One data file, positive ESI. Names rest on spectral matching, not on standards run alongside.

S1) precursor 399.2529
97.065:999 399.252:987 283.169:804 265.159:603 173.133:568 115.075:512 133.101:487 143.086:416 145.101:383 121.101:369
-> Composition C25H35O4+; not identified further. Estimated probability 1.00. Retention 270 s.
Peaks: 97.065 = C6H9O+ | 115.075 = C6H11O2+ | 121.101 = C9H13+ | 133.101 = C10H13+ | 143.086 = C11H11+ | 145.101 = C11H13+ | 173.133 = C13H17+ | 265.159 = C19H21O+ | 283.169 = C19H23O2+ | 399.252 = precursor

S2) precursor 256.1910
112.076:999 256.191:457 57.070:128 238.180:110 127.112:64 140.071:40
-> Composition C14H26NO3+; not identified further. Estimated probability 0.99. Retention 271 s.
Peaks: 57.070 = C4H9+ | 112.076 = C6H10NO+ | 127.112 = C8H15O+ | 140.071 = C7H10NO2+ | 238.180 = C14H24NO2+ | 256.191 = precursor

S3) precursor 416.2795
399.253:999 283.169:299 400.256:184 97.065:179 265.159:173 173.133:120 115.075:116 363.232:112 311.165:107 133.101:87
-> Likely formula C25H34O4 ([M+NH4]+, ion C25H38NO4+). Estimated probability 0.97. Retention 271 s.
Peaks: 97.065 = C6H9O+ | 115.075 = C6H11O2+ | 133.101 = C10H13+ | 173.133 = C13H17+ | 283.169 = C19H23O2+ | 363.232 = C25H31O2+ | 399.253 = C25H35O4+

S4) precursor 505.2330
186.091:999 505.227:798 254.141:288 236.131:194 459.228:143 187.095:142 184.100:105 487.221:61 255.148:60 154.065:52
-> Unassigned. Retention 271 s.

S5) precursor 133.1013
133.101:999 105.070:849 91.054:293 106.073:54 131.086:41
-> Composition C10H13+; not identified further. Estimated probability 1.00. Retention 272 s.
Peaks: 91.054 = C7H7+ | 105.070 = C8H9+ | 133.101 = precursor

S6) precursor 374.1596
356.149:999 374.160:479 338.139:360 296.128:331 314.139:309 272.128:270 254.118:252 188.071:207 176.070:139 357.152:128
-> Likely formula C20H23NO6 ([M+H]+, ion C20H24NO6+). Estimated probability 0.95. Retention 274 s.
Peaks: 176.070 = C10H10NO2+ | 188.071 = C11H10NO2+ | 254.118 = C16H16NO2+ | 272.128 = C16H18NO3+ | 296.128 = C18H18NO3+ | 314.139 = C18H20NO4+ | 338.139 = C20H20NO4+ | 356.149 = C20H22NO5+ | 374.160 = precursor

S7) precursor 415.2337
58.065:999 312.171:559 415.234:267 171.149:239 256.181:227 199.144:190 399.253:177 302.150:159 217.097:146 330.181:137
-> [M+H]+ of C22H30N4O4. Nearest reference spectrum Tentoxin, CC(C)CC1NC(=O)C(C)N(C)C(=O)CNC(=O)C(=Cc2ccccc2)N(C)C1=O; the fit is partial, so an isomer is as likely. (Carboxylic acids and derivatives). Retention 274 s.
Peaks: 58.065 = C3H8N+ | 171.149 = C9H19N2O+ | 199.144 = C10H19N2O2+ | 217.097 = C12H13N2O2+ | 256.181 = C16H22N3+ | 302.150 = C16H20N3O3+ | 312.171 = C18H22N3O2+ | 330.181 = C18H24N3O3+ | 415.234 = precursor

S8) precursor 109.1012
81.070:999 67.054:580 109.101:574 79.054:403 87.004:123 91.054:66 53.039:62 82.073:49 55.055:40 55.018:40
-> Composition C8H13+; not identified further. Estimated probability 1.00. Retention 275 s.
Peaks: 53.039 = C4H5+ | 55.055 = C4H7+ | 67.054 = C5H7+ | 79.054 = C6H7+ | 81.070 = C6H9+ | 109.101 = precursor

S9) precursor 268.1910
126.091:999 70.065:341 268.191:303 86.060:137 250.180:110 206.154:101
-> Composition C15H26NO3+; not identified further. Estimated probability 1.00. Retention 277 s.
Peaks: 70.065 = C4H8N+ | 86.060 = C4H8NO+ | 126.091 = C7H12NO+ | 206.154 = C13H20NO+ | 250.180 = C15H24NO2+ | 268.191 = precursor

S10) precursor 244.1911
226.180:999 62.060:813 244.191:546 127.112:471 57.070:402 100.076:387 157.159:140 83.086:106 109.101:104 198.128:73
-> Likely formula C13H25NO3 ([M+H]+, ion C13H26NO3+). Estimated probability 0.98. Retention 278 s.
Peaks: 57.070 = C4H9+ | 62.060 = C2H8NO+ | 83.086 = C6H11+ | 100.076 = C5H10NO+ | 109.101 = C8H13+ | 127.112 = C8H15O+ | 157.159 = C10H21O+ | 226.180 = C13H24NO2+ | 244.191 = precursor

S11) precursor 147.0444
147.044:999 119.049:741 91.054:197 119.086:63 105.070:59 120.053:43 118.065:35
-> Composition C9H7O2+; not identified further. Estimated probability 1.00. Retention 279 s.
Peaks: 91.054 = C7H7+ | 119.049 = C8H7O+ | 147.044 = precursor

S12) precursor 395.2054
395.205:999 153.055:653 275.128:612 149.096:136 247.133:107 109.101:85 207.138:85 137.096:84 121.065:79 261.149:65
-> Likely formula C21H30O7 ([M+H]+, ion C21H31O7+). Estimated probability 0.93. Retention 281 s.
Peaks: 109.101 = C8H13+ | 121.065 = C8H9O+ | 137.096 = C9H13O+ | 149.096 = C10H13O+ | 153.055 = C8H9O3+ | 207.138 = C13H19O2+ | 247.133 = C15H19O3+ | 261.149 = C16H21O3+ | 275.128 = C16H19O4+ | 395.205 = precursor
Ranked candidates for C21H30O7 [M+H]+: Emerone C, Cc1oc(=O)c2c(c1C)OC1(C)C(C2)C(C)C(C)(O)OC1C(O)C(=O)C(C)C 38% | other 62%

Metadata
Source given for the study: Alternaria
Mass spectrometer: Q Exactive
This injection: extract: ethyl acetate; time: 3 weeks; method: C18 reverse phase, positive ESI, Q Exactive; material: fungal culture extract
Dataset: Chemical and Genetic Fungal Diversity
MassIVE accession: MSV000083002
